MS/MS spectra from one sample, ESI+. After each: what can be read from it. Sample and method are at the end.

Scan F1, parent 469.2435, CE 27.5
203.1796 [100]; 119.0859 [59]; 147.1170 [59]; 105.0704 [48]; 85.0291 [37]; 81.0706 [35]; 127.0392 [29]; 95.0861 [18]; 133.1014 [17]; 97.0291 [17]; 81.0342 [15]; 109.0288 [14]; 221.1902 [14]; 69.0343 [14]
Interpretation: Ion formula C24H37O9+; adduct and structure open. Estimated probability 0.98.
Peaks: 221.1902 C15H25O+; 203.1796 C15H23+; 147.1170 C11H15+; 133.1014 C10H13+; 127.0392 C6H7O3+; 119.0859 C9H11+; 109.0288 C6H5O2+; 105.0704 C8H9+; 97.0291 C5H5O2+; 95.0861 C7H11+; 85.0291 C4H5O2+; 81.0706 C6H9+; 81.0342 C5H5O+; 69.0343 C4H5O+

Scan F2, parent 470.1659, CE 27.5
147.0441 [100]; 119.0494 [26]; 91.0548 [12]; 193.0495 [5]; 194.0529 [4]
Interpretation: Likely formula C21H24O11 ([M+NH4]+, ion C21H28NO11+). Estimated probability 0.97.
Peaks: 193.0495 C10H9O4+; 147.0441 C9H7O2+; 119.0494 C8H7O+; 91.0548 C7H7+

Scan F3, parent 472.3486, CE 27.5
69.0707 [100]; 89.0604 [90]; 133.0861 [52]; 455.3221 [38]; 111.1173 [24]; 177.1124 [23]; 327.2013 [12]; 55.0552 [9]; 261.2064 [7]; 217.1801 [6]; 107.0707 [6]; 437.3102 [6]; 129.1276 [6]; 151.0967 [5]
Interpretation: Likely formula C22H46O9 ([M+NH4]+, ion C22H50NO9+). Estimated probability 0.98.
Candidates for C22H46O9 [M+NH4]+, with the chance of each: CCCCCCC(O)COCCOCCOCCOCCOCCOCCOCCO, p=0.26; not listed, p=0.74
Peaks: 455.3221 C22H47O9+ (NH3 lost); 327.2013 C14H31O8+; 217.1801 C12H25O3+; 177.1124 C8H17O4+; 151.0967 C6H15O4+; 133.0861 C6H13O3+; 129.1276 C8H17O+; 111.1173 C8H15+; 107.0707 C4H11O3+; 89.0604 C4H9O2+; 69.0707 C5H9+; 55.0552 C4H7+

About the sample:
Study organism: Biancaea decapetala
Instrument: Q Exactive
Data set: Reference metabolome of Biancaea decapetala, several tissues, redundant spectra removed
